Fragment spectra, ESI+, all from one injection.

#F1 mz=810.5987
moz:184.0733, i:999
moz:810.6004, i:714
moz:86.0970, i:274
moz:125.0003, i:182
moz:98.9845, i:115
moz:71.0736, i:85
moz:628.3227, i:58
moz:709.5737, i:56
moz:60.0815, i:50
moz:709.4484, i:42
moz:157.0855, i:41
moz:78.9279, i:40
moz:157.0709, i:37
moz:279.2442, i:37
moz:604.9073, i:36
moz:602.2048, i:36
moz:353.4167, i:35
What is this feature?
Fragments are those of a phosphatidylcholine. Mass fits PC 38:4, C46H84NO8P, as [M+H]+. Only the total of carbons and double bonds is known. Observed at 2.6 min. Collision energy 40.
Peak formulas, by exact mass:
60.0815: C3H10N+
86.0970: C5H12N+
98.9845: H4O4P+
125.0003: C2H6O4P+
157.0855: C8H13O3+
184.0733: C5H15NO4P+
810.6004: precursor

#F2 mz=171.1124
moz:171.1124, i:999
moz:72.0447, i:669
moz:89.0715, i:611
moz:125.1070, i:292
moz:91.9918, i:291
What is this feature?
The ion is C8H15N2O2+. Confidence 0.99. Observed at 3.8 min. Collision energy 40.
Peak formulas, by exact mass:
72.0447: C3H6NO+
89.0715: C3H9N2O+
125.1070: C7H13N2+
171.1124: precursor

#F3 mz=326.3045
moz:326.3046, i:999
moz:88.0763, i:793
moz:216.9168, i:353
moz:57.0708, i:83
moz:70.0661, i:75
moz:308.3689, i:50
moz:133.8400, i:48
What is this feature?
The ion is C20H40NO2+. Confidence 1.00. Observed at 2.7 min. Collision energy 40.
Peak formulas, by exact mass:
57.0708: C4H9+
70.0661: C4H8N+
88.0763: C4H10NO+
326.3046: precursor
Structure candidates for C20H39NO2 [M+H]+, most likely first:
1-morpholin-4-ylhexadecan-1-one, CCCCCCCCCCCCCCCC(=O)N1CCOCC1 (14%)
other (86%)

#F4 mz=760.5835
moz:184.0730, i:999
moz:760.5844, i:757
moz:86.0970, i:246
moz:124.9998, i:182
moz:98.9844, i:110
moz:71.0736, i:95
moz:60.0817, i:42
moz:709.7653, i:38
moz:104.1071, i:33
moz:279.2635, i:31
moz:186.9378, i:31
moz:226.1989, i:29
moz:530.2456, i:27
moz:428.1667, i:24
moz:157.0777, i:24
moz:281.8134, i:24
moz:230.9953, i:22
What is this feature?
Level 3: PC 34:1 | C42H82NO8P | [M+H]+. Observed at 2.6 min. Collision energy 40.
Peak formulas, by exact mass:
60.0817: C3H10N+
86.0970: C5H12N+
98.9844: H4O4P+
124.9998: C2H6O4P+
184.0730: C5H15NO4P+
760.5844: precursor

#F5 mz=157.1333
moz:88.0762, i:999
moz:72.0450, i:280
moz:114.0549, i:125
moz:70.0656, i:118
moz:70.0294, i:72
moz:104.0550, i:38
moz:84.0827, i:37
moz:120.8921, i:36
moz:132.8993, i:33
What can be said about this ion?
The ion is C8H17N2O+. Confidence 0.97. Observed at 3.4 min. Collision energy 40.
Peak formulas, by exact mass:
70.0294: C3H4NO+
70.0656: C4H8N+
72.0450: C3H6NO+
88.0762: C4H10NO+

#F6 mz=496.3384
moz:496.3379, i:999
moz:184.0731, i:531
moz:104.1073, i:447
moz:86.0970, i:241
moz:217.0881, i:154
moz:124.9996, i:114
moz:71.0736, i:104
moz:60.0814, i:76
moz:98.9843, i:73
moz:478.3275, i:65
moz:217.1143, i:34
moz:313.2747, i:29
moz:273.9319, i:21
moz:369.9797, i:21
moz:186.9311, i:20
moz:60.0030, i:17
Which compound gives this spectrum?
LPC 16:0, C24H50NO7P, [M+H]+; lysophosphatidylcholine by its class-specific fragments. The spectrum gives chain length, not branching or attachment site. Observed at 3.0 min. Collision energy 40.
Peak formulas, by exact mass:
60.0814: C3H10N+
86.0970: C5H12N+
98.9843: H4O4P+
104.1073: C5H14NO+
124.9996: C2H6O4P+
184.0731: C5H15NO4P+
313.2747: C19H37O3+
496.3379: precursor

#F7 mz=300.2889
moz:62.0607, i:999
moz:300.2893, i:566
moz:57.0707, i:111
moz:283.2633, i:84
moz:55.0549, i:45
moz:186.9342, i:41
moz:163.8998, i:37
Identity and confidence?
[M+H]+ of NAE 16:0, C18H37NO2 (rule-based lipid annotation). Observed at 2.7 min. Collision energy 40.
Peak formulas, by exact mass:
55.0549: C4H7+
57.0707: C4H9+
62.0607: C2H8NO+
283.2633: C18H35O2+
300.2893: precursor

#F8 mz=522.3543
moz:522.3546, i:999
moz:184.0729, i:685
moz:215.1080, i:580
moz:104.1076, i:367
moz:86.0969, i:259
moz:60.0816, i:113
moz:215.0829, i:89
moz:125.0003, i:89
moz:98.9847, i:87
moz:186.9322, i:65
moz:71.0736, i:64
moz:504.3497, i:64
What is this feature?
Level 3: LPC 18:1 | C26H52NO7P | [M+H]+. The chain is known only by its carbons and double bonds. Observed at 3.0 min. Collision energy 40.
Peak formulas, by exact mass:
60.0816: C3H10N+
86.0969: C5H12N+
98.9847: H4O4P+
104.1076: C5H14NO+
125.0003: C2H6O4P+
184.0729: C9H12O4+•
215.0829: C10H16O3P+
215.1080: C14H15O2+
522.3546: precursor

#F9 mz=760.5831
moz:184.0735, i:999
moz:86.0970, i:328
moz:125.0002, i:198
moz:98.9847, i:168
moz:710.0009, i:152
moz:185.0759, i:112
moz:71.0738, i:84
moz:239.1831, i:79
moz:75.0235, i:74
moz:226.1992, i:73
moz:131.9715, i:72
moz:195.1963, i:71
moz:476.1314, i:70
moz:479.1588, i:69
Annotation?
phosphatidylcholine; PC 34:1; C42H82NO8P; [M+H]+. Observed at 3.0 min. Collision energy 40.
Peak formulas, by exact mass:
86.0970: C5H12N+
98.9847: H4O4P+
125.0002: C2H6O4P+
184.0735: C5H15NO4P+

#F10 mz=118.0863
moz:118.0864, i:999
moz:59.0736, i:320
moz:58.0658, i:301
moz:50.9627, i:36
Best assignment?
The ion is C5H12NO2+. Confidence 0.96. Observed at 7.6 min. Collision energy 40.
Peak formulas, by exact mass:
58.0658: C3H8N+
118.0864: precursor
Structure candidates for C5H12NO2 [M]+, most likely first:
methoxycarbonyl(trimethyl)azanium, COC(=O)[N+](C)(C)C (6%)
(2-hydroxyacetyl)-trimethylazanium, C[N+](C)(C)C(=O)CO (4%)
other (90%)

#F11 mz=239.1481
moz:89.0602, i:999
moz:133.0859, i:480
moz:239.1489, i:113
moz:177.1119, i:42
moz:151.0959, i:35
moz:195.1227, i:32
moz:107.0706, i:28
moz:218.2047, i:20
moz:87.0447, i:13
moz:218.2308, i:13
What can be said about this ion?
The ion is C10H23O6+. Likely class: Organooxygen compounds. Confidence 1.00. Observed at 3.4 min. Collision energy 40.
Peak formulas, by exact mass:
89.0602: C4H9O2+
133.0859: C6H13O3+
177.1119: C8H17O4+
239.1489: precursor

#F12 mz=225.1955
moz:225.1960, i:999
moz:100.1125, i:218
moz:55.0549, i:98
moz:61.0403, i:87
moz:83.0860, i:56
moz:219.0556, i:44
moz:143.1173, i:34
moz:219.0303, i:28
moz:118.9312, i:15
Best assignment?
Putatively Dicyclohexylurea (C13H24N2O, [M+H]+): C1CCCCC1NC(=O)NC1CCCCC1 Isomers are not excluded. Observed at 3.1 min. Collision energy 40.
Peak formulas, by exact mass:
55.0549: C4H7+
83.0860: C6H11+ from *C1CCCCC1
100.1125: C6H14N+ from *NC1CCCCC1
225.1960: precursor

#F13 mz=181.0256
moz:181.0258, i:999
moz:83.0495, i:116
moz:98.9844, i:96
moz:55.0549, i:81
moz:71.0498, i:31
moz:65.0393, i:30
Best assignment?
The ion is C5H10O5P+. Confidence 0.96. Observed at 3.8 min. Collision energy 40.
Peak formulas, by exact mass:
55.0549: C4H7+
65.0393: C5H5+
71.0498: C4H7O+
83.0495: C5H7O+
98.9844: H4O4P+
181.0258: precursor
Structure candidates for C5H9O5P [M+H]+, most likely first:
O=P12OCC(CO)(CO1)CO2 (31%)
O=P1(O)OCC2(COC2)CO1 (in silico) (6%)
other (63%)

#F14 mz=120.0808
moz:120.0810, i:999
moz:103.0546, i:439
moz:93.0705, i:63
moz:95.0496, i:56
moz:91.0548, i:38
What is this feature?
The ion is C8H10N+. May be an in-source fragment. Confidence 1.00. Observed at 6.6 min. Collision energy 40.
Peak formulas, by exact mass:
91.0548: C7H7+
93.0705: C7H9+
103.0546: C8H7+
120.0810: precursor

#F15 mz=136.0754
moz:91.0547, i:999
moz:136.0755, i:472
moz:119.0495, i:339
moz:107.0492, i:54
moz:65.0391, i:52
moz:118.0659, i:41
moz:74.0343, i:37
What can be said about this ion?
The ion is C8H10NO+. Confidence 1.00. Observed at 9.2 min. Collision energy 40.
Peak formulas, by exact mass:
65.0391: C5H5+
91.0547: C7H7+
107.0492: C7H7O+
118.0659: C8H8N+
119.0495: C8H7O+
136.0755: precursor

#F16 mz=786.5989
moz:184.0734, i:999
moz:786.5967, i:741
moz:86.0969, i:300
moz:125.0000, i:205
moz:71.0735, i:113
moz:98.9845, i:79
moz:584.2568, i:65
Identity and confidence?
PC 36:2, C44H84NO8P, [M+H]+; phosphatidylcholine by its class-specific fragments. Only the total of carbons and double bonds is known. Observed at 2.7 min. Collision energy 40.
Peak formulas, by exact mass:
86.0969: C5H12N+
98.9845: H4O4P+
125.0000: C2H6O4P+
184.0734: C5H15NO4P+
786.5967: precursor

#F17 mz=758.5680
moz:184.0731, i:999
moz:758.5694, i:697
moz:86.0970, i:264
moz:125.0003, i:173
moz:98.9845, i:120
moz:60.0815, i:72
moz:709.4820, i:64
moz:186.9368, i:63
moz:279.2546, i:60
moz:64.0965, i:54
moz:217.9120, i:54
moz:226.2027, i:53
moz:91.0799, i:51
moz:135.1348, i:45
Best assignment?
Level 3: PC 34:2 | C42H80NO8P | [M+H]+. Only the total of carbons and double bonds is known. Observed at 2.8 min. Collision energy 40.
Peak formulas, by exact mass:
60.0815: C3H10N+
86.0970: C5H12N+
98.9845: H4O4P+
125.0003: C2H6O4P+
184.0731: C5H15NO4P+
758.5694: precursor

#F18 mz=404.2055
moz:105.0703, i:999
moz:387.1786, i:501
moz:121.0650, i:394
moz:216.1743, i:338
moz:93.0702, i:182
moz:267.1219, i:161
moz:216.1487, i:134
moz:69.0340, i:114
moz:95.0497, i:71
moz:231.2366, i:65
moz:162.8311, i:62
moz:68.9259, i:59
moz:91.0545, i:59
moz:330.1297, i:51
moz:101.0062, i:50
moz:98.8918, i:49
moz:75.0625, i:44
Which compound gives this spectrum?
C22H30NO6+; most likely C22H26O6 as [M+NH4]+. No structure assigned. Confidence 0.93. Observed at 2.8 min. Collision energy 40.
Peak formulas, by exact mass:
69.0340: C4H5O+
91.0545: C7H7+
93.0702: C7H9+
95.0497: C6H7O+
105.0703: C8H9+
121.0650: C8H9O+
Structure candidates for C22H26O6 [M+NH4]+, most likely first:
Cc1ccc(C2OC3COC(c4ccc(C)cc4)OC3C(C(O)CO)O2)cc1 (47%)
Cc1cccc(C2OC3COC(c4cccc(C)c4)OC3C(C(O)CO)O2)c1 (6%)
Cc1ccccc1C1OC2COC(c3ccccc3C)OC2C(C(O)CO)O1 (5%)
Cc1ccc(C2OCC(C3OC(c4ccc(C)cc4)OC3C(O)CO)O2)cc1 (4%)
other (38%)

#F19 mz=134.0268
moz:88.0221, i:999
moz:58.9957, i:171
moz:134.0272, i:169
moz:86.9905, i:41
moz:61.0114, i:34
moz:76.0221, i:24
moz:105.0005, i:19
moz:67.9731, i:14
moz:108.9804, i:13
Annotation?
Thiazolidine-4-carboxylic acid, C4H7NO2S, [M+H]+, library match (level 2). SMILES O=C(O)C1CSCN1. Observed at 5.8 min. Collision energy 40.
Peak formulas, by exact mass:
58.9957: C2H3S+
61.0114: C2H5S+
76.0221: C2H6NS+
86.9905: C3H3OS+
88.0221: C3H6NS+
105.0005: C3H5O2S+
134.0272: precursor

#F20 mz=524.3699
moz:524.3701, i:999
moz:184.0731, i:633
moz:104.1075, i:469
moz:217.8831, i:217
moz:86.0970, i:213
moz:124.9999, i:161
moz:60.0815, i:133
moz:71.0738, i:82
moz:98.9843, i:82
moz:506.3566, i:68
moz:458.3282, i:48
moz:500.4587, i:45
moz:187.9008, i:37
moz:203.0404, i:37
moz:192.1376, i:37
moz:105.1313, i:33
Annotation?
[M+H]+ of LPC 18:0, C26H54NO7P (rule-based lipid annotation). Observed at 2.9 min. Collision energy 40.
Peak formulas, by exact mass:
60.0815: C3H10N+
86.0970: C5H12N+
98.9843: H4O4P+
104.1075: C5H14NO+
124.9999: C2H6O4P+
184.0731: C5H15NO4P+
524.3701: precursor

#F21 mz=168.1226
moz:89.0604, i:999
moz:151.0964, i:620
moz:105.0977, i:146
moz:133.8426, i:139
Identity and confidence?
The ion is C6H18NO4+. Confidence 0.99. Observed at 3.9 min. Collision energy 40.
Peak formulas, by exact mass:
89.0604: C4H9O2+
151.0964: C6H15O4+
Structure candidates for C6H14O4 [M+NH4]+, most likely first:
Triethylene glycol, OCCOCCOCCO (18%)
other (82%)

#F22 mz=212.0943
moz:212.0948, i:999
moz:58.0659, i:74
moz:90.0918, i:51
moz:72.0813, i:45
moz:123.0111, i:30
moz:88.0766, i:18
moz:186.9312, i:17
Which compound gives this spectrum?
The ion is C7H18NO4S+. Confidence 1.00. Observed at 6.7 min. Collision energy 40.
Peak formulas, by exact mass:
58.0659: C3H8N+
72.0813: C4H10N+
88.0766: C4H10NO+
90.0918: C4H12NO+
123.0111: C3H7O3S+
212.0948: precursor
Structure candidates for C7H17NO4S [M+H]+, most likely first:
C[N+](C)(CCO)CCCS(=O)(=O)[O-] (30%)
other (70%)

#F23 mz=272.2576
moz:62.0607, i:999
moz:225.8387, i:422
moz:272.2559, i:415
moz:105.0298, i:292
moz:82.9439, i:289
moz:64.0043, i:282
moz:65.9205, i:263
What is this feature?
Level 3: NAE 14:0 | C16H33NO2 | [M+H]+. Branching and the place of the chain on the backbone are not determined. Observed at 2.9 min. Collision energy 40.
Peak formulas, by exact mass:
62.0607: C2H8NO+

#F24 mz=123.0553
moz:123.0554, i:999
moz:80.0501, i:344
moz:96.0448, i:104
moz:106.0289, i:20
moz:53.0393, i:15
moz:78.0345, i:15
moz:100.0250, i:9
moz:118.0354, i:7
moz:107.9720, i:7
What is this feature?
C6H6N2O, seen as [M+H]+. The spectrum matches Nicotinamide, NC(=O)c1cccnc1 (MSI level 2). Regioisomers cannot be ruled out by MS2. Observed at 4.4 min. Collision energy 40.
Peak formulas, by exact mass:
53.0393: C4H5+
78.0345: C5H4N+
80.0501: C5H6N+
96.0448: C5H6NO+
106.0289: C6H4NO+
123.0554: precursor

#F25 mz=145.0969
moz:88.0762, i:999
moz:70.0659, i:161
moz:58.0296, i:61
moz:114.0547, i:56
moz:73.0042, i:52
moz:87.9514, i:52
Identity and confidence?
C6H13N2O2+; most likely C6H12N2O2 as [M+H]+. No structure assigned. Confidence 0.99. Observed at 3.6 min. Collision energy 40.
Peak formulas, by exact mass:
58.0296: C2H4NO+
70.0659: C4H8N+
88.0762: C4H10NO+
114.0547: C5H8NO2+

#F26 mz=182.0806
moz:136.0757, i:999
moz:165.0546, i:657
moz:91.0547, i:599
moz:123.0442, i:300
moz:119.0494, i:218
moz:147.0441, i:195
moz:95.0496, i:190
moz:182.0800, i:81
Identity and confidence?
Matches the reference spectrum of Tyrosine. Formula C9H11NO3, ion [M+H]+, structure NC(Cc1ccc(O)cc1)C(=O)O. Observed at 9.1 min. Collision energy 40.
Peak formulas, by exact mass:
91.0547: C7H7+
95.0496: C6H7O+
119.0494: C8H7O+
123.0442: C7H7O2+
136.0757: C8H10NO+
147.0441: C9H7O2+
165.0546: C9H9O3+
182.0800: precursor

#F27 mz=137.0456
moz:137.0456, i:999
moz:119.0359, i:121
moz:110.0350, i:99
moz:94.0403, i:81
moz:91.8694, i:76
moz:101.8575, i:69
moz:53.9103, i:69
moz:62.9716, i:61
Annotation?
C5H5N4O+; most likely C5H4N4O as [M+H]+. No structure assigned. Confidence 0.95. Observed at 7.6 min. Collision energy 40.
Peak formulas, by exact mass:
94.0403: C4H4N3+
110.0350: C4H4N3O+
119.0359: C5H3N4+
137.0456: precursor
Structure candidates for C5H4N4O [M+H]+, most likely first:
Hypoxanthine, Oc1ncnc2nc[nH]c12 (48%)
3-hydroxyimidazo[4,5-d]pyridazine, On1cnc2cnncc21 (16%)
Allopurinol, Oc1ncnc2n[nH]cc12 (9%)
other (27%)

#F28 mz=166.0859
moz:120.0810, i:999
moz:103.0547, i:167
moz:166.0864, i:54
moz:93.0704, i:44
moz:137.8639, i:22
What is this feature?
Phenylalanine, NC(Cc1ccccc1)C(=O)O; C9H11NO2, [M+H]+. No standard was run. Likely class: Carboxylic acids and derivatives. Confidence 0.95. Observed at 6.5 min. Collision energy 40.
Peak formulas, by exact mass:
93.0704: C7H9+ from *Cc1ccccc1
103.0547: C8H7+
120.0810: C8H10N+ phenylalanine immonium
166.0864: precursor
Structure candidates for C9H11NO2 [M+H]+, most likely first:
Phenylalanine, NC(Cc1ccccc1)C(=O)O (95%)
other (5%)

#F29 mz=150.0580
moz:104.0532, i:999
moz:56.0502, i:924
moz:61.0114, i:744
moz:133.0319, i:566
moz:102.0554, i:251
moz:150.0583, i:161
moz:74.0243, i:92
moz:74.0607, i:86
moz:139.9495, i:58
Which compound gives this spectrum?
Neutral formula C5H11NO2S ([M+H]+); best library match Methionine, SMILES CSCCC(N)C(=O)O. Observed at 7.9 min. Collision energy 40.
Peak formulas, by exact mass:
56.0502: C3H6N+
61.0114: C2H5S+
74.0243: C2H4NO2+
74.0607: C3H8NO+
102.0554: C4H8NO2+
104.0532: C4H10NS+
133.0319: C5H9O2S+
150.0583: precursor

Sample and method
Mass spectrometer: Thermo Q Exactive Orbitrap
Study design: Cell culture medium (DMEM with 10% fetal bovine serum) was treated with or without hydrogen peroxide to find catabolic products of tryptophan. The metabolomes of treated and untreated medium were compared by untargeted LC-MS.
Preparation in this study: DMEM plus 10% FBS, with or without 0.2 mM hydrogen peroxide for 30 min, frozen, extracted with methanol plus amino acid internal standards, dried, reconstituted. ZIC-pHILIC column, Q Exactive Orbitrap.
Run type: medium control
Material: DMEM with 10% fetal bovine serum
Sample: group: +DON; chromatography: HILIC; SeQuant ZIC-pHILIC 5um polymer, 150x2.1mm
Dataset: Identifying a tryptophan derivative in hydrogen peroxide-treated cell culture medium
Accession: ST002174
